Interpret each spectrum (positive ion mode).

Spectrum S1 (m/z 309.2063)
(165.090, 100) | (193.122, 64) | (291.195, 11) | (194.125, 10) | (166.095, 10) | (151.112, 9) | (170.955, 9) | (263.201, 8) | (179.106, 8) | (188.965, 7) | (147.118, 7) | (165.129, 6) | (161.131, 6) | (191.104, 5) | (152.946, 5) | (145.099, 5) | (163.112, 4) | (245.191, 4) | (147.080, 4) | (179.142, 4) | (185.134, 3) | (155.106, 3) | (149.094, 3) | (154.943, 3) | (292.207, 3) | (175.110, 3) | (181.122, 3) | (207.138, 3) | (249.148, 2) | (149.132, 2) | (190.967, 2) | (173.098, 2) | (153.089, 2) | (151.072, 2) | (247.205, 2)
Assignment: The ion is C18H29O4+. Confidence 0.98. Observed at 2.5 min.
Fragment ions: 291.195 = C18H27O3+ loss of H2O | 193.122 = C12H17O2+ loss of C6H12O2 | 179.106 = C11H15O2+ loss of C7H14O2 | 165.090 = C10H13O2+ loss of C8H16O2

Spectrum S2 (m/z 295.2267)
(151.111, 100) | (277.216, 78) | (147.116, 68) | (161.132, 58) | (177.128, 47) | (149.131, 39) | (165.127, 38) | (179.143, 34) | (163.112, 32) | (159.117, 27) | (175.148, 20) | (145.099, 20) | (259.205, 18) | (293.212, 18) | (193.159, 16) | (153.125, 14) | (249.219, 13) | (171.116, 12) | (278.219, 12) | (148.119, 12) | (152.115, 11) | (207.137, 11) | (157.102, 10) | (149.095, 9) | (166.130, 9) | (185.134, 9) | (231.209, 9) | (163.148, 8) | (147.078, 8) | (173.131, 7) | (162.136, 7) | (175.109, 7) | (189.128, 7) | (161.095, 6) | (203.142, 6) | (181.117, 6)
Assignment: The ion is C18H31O3+. Confidence 1.00. Observed at 2.6 min.
Fragment ions: 259.205 = C18H27O+ loss of 2 H2O | 231.209 = C17H27+ loss of CH2O2 + H2O | 207.137 = C13H19O2+ loss of C5H12O | 193.159 = C13H21O+ loss of C5H10O2 | 179.143 = C12H19O+ loss of C6H12O2 | 177.128 = C12H17O+ loss of C6H14O2 | 161.095 = C11H13O+ loss of C7H18O2 | 149.095 = C10H13O+ loss of C8H18O2

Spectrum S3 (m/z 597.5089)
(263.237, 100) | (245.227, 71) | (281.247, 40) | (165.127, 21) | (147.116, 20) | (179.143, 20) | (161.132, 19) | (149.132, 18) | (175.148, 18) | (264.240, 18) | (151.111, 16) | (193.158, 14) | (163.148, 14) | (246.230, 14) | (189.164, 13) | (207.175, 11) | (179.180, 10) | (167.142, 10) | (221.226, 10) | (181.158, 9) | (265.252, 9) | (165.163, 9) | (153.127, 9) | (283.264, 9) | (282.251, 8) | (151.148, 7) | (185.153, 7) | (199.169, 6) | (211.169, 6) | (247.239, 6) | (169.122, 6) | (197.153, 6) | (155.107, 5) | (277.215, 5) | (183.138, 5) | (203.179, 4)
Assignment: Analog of *OC(CC=CCCCCCCCC(=O)O)CCCCCC with * = one 18:1 acyl chain; mass difference +34.0055, +H2O2. (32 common, 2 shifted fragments) That gives C36H68O6 ([M+H]+). Probably two hydroxyls across a double bond; the site is not known. The scaffold is a hypothesis. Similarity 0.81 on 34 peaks. Observed at 2.8 min.
Fragment ions: 263.237 = C18H31O+ | 245.227 = C18H29+ | 221.226 = C16H29+ | 211.169 = C13H23O2+ | 203.179 = C15H23+ | 199.169 = C12H23O2+ | 197.153 = C12H21O2+ | 193.158 = C13H21O+ | 189.164 = C14H21+ | 185.153 = C11H21O2+ | 183.138 = C11H19O2+ | 181.158 = C12H21O+ | 179.180 = C13H23+ | 179.143 = C12H19O+ | 169.122 = C10H17O2+ | 167.142 = C11H19O+ | 165.163 = C12H21+ | 155.107 = C9H15O2+ | 151.148 = C11H19+

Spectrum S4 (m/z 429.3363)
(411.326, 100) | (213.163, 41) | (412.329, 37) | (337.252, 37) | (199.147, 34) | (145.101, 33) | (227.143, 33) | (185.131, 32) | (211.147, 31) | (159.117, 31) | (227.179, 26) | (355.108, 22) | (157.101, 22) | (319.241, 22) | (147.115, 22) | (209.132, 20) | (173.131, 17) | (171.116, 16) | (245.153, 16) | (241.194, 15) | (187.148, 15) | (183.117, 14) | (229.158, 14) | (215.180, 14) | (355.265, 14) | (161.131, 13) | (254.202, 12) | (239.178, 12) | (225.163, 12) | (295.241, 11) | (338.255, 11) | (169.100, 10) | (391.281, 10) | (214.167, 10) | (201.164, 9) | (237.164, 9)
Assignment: The ion is C28H45O3+. Class: Steroids and steroid derivatives. Confidence 0.99. Observed at 3.1 min.
Fragment ions: 411.326 = C28H43O2+ loss of H2O | 295.241 = C22H31+ loss of C6H14O3 | 254.202 = C19H26+• | 245.153 = C16H21O2+ loss of C12H24O | 241.194 = C18H25+ loss of C10H20O3 | 239.178 = C18H23+ loss of C10H22O3 | 229.158 = C16H21O+ | 227.179 = C17H23+ | 227.143 = C16H19O+ | 225.163 = C17H21+ | 215.180 = C16H23+ | 213.163 = C16H21+ | 211.147 = C16H19+ | 209.132 = C16H17+ | 201.164 = C15H21+ | 199.147 = C15H19+ | 187.148 = C14H19+ | 185.131 = C14H17+ | 183.117 = C14H15+ | 173.131 = C13H17+ | 171.116 = C13H15+ | 157.101 = C12H13+

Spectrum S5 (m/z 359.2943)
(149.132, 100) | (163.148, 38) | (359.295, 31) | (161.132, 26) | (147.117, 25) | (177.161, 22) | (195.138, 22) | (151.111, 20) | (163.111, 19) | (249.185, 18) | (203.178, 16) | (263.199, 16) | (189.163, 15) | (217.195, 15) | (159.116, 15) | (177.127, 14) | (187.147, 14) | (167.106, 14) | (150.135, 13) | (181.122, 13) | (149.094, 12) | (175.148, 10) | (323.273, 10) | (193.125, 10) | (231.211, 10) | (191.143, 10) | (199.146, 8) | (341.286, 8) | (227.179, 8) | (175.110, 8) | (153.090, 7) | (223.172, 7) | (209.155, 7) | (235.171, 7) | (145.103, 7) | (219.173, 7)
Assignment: The ion is C24H39O2+. Class: Steroids and steroid derivatives. Confidence 1.00. Observed at 3.1 min.
Fragment ions: 359.295 = precursor | 323.273 = C24H35+ loss of 2 H2O | 249.185 = C16H25O2+ loss of C8H14 | 231.211 = C17H27+ loss of C7H12O2 | 227.179 = C17H23+ loss of C7H16O2 | 219.173 = C15H23O+ loss of C9H16O | 217.195 = C16H25+ loss of C8H14O2 | 195.138 = C12H19O2+ loss of C12H20 | 191.143 = C13H19O+ loss of C11H20O | 189.163 = C14H21+ loss of C10H18O2 | 187.147 = C14H19+ loss of C10H20O2 | 181.122 = C11H17O2+ loss of C13H22 | 177.127 = C12H17O+ loss of C12H22O | 175.110 = C12H15O+ loss of C12H24O | 167.106 = C10H15O2+ loss of C14H24 | 153.090 = C9H13O2+

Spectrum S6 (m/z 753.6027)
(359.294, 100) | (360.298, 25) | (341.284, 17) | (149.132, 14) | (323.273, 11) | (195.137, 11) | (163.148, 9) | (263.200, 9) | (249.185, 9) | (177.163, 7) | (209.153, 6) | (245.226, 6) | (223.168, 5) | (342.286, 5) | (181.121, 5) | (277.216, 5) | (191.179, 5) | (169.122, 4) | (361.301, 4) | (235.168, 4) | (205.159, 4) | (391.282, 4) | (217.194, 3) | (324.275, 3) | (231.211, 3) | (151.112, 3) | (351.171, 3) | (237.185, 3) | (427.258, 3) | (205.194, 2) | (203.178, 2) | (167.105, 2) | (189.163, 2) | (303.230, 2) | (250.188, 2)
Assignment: The ion is C48H81O6+. Class: Steroids and steroid derivatives. Confidence 1.00. Observed at 3.1 min.
Fragment ions: 359.294 = C24H39O2+ | 341.284 = C24H37O+ | 323.273 = C24H35+ | 263.200 = C17H27O2+ | 249.185 = C16H25O2+ | 245.226 = C18H29+ | 209.153 = C13H21O2+ | 195.137 = C12H19O2+ | 191.179 = C14H23+ | 181.121 = C11H17O2+ | 177.163 = C13H21+

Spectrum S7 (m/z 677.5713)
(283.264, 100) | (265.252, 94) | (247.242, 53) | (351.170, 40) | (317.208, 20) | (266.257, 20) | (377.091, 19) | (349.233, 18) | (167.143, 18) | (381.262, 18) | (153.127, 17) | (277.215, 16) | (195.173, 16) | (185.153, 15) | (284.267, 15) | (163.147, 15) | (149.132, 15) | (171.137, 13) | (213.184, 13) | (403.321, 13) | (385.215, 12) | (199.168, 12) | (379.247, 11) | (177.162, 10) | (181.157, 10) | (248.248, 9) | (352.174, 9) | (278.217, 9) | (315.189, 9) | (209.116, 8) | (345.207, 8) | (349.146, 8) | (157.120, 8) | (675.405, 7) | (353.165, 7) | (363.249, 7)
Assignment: The ion is C42H77O6+. Confidence 0.91. Observed at 3.1 min.
Fragment ions: 403.321 = C26H43O3+ | 381.262 = C22H37O5+ | 379.247 = C22H35O5+ | 345.207 = C21H29O4+ | 283.264 = C18H35O2+ | 265.252 = C18H33O+ | 247.242 = C18H31+ | 213.184 = C13H25O2+ | 209.116 = C12H17O3+ | 185.153 = C11H21O2+ | 171.137 = C10H19O2+ | 167.143 = C11H19O+

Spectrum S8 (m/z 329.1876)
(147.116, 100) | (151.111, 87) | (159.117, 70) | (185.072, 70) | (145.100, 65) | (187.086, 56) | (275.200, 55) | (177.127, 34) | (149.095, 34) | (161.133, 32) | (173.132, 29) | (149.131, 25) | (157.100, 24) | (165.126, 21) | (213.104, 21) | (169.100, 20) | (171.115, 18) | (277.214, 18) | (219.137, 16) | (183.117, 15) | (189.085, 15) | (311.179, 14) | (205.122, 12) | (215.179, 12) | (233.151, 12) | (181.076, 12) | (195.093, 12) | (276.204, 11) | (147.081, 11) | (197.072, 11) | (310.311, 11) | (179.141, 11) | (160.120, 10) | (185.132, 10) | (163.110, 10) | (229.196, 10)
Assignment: The ion is C19H30KO2+. This ion alone may not settle the call. Confidence 0.97. Observed at 3.3 min.
Fragment ions: 275.200 = C18H27O2+ loss of CH3K | 219.137 = C14H19O2+ loss of C5H11K | 215.179 = C16H23+ loss of C3H7KO2 | 213.104 = C13H18K+ loss of C6H12O2 | 205.122 = C13H17O2+ loss of C6H13K | 197.072 = C12H14K+ loss of C7H16O2 | 185.132 = C14H17+ loss of C5H13KO2 | 185.072 = C11H14K+ loss of C8H16O2 | 177.127 = C12H17O+ loss of C7H13KO | 173.132 = C13H17+ loss of C6H13KO2 | 157.100 = C12H13+ loss of C7H17KO2 | 147.081 = C10H11O+ loss of C9H19KO

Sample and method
Instrument: maXis
Run details: run type: standard; material: synthetic acyl ester mixture with fatty acid C18:2; method: LC-MS/MS, maXis Q-ToF, positive mode
Data set: Synthetic mixtures of acyl esters
Tags: acyl esters, lipid
